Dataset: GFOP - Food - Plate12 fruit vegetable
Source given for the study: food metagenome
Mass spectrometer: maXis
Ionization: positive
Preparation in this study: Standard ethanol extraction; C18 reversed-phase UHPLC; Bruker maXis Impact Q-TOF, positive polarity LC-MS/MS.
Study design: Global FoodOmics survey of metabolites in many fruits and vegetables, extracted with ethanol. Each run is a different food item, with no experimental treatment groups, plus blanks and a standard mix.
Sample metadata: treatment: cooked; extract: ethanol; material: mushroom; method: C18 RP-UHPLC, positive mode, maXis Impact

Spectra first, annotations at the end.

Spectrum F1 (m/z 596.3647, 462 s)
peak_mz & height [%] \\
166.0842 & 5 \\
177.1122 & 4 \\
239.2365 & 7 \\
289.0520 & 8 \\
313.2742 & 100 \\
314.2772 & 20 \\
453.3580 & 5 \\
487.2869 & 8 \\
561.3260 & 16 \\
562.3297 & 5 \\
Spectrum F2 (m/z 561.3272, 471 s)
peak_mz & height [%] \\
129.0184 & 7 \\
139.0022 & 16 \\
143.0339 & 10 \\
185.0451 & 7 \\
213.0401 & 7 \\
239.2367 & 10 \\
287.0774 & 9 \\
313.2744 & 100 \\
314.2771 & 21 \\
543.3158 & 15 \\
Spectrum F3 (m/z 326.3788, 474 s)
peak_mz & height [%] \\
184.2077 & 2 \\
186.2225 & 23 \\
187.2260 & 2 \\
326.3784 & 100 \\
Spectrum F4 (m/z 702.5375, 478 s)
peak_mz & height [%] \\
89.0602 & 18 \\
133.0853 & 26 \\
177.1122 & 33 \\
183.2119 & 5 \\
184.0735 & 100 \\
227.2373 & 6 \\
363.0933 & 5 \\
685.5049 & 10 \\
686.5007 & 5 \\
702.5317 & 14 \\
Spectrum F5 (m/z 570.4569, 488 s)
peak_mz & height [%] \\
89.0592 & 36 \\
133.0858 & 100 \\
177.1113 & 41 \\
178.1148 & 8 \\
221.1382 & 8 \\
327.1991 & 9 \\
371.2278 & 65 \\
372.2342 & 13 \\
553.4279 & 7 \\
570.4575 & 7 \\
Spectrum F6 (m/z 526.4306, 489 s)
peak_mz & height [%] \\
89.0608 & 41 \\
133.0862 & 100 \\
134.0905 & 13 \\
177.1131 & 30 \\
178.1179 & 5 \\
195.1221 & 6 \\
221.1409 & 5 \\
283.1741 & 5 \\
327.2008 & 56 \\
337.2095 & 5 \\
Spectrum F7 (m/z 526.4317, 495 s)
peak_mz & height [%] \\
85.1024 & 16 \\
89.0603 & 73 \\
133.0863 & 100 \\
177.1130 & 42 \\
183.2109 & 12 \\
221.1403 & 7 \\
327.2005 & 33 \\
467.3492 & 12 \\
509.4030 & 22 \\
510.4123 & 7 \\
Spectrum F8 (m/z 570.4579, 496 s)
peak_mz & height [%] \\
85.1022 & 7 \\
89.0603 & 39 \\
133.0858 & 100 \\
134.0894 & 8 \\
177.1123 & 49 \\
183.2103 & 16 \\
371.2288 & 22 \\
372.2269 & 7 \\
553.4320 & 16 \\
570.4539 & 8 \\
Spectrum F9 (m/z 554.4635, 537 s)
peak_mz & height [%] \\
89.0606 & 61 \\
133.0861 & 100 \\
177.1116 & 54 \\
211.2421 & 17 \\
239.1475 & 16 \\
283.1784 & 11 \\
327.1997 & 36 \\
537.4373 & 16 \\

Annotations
F1 (596.3647): Not annotated.
F2 (561.3272): Level 4: C28H48O11 | [M+H]+.
Peak assignments: 543.3158: C28H47O10+; 313.2744: C19H37O3+; 287.0774: C12H15O8+; 239.2367: C16H31O+; 213.0401: C9H9O6+; 185.0451: C8H9O5+; 143.0339: C6H7O4+; 129.0184: C5H5O4+
F3 (326.3788): Didecyl-dimethylammonium, CCCCCCCCCC[N+](C)(C)CCCCCCCCCC or a close isomer (C22H48N, [M]+). Class: Organonitrogen compounds.
Peak assignments: 326.3784: C22H48N+ (precursor); 186.2225: C12H28N+
Possible structures for C22H48N [M]+ (probability): Didecyl-dimethylammonium, CCCCCCCCCC[N+](C)(C)CCCCCCCCCC 0.96; other 0.04
F4 (702.5375): Unknown.
F5 (570.4569): Likely formula C29H60O9 ([M+NH4]+, ion C29H64NO9+).
Peak assignments: 570.4575: C29H64NO9+ (precursor); 371.2278: C16H35O9+; 221.1382: C10H21O5+; 133.0858: C6H13O3+; 89.0592: C4H9O2+
Possible structures for C29H60O9 [M+NH4]+ (probability): CCCCCCCCCCCC(C)OCCOCCOCCOCCOCCOCCOCCOCCO 0.23; CCCCCCCCCCCCCOCCOCCOCCOCCOCCOCCOCCOCCO 0.06; CCCCCCC(CCCCCC)OCCOCCOCCOCCOCCOCCOCCOCCO (in silico) 0.03; other 0.68
F6 (526.4306): Likely formula C27H56O8 ([M+NH4]+, ion C27H60NO8+). Class: Organooxygen compounds.
Peak assignments: 327.2008: C14H31O8+; 283.1741: C12H27O7+; 195.1221: C8H19O5+
Possible structures for C27H56O8 [M+NH4]+ (probability): CCCCCCCCCCCCCOCCOCCOCCOCCOCCOCCOCCO 0.19; CCCCCCCCCCCC(C)OCCOCCOCCOCCOCCOCCOCCO (in silico) 0.10; other 0.71
F7 (526.4317): Likely formula C27H56O8 ([M+NH4]+, ion C27H60NO8+). Class: Organooxygen compounds.
Peak assignments: 509.4030: C27H57O8+; 327.2005: C14H31O8+; 183.2109: C13H27+
Possible structures for C27H56O8 [M+NH4]+ (probability): CCCCCCCCCCCCCOCCOCCOCCOCCOCCOCCOCCO 0.19; CCCCCCCCCCCC(C)OCCOCCOCCOCCOCCOCCOCCO (in silico) 0.10; other 0.71
F8 (570.4579): Likely formula C29H60O9 ([M+NH4]+, ion C29H64NO9+). Class: Organooxygen compounds.
Peak assignments: 570.4539: C29H64NO9+ (precursor); 553.4320: C29H61O9+; 371.2288: C16H35O9+; 183.2103: C13H27+; 177.1123: C8H17O4+; 133.0858: C6H13O3+; 89.0603: C4H9O2+; 85.1022: C6H13+
Possible structures for C29H60O9 [M+NH4]+ (probability): CCCCCCCCCCCCCOCCOCCOCCOCCOCCOCCOCCOCCO 0.33; CC(C)CCCCCCCCCCOCCOCCOCCOCCOCCOCCOCCOCCO 0.07; other 0.60
F9 (554.4635): Likely formula C29H60O8 ([M+NH4]+, ion C29H64NO8+).
Peak assignments: 537.4373: C29H61O8+; 211.2421: C15H31+
Possible structures for C29H60O8 [M+NH4]+ (probability): CCCCCCCCCCCCCCCOCCOCCOCCOCCOCCOCCOCCO 0.24; CCCCCCCCCCCCCC(C)OCCOCCOCCOCCOCCOCCOCCO (in silico) 0.06; other 0.70
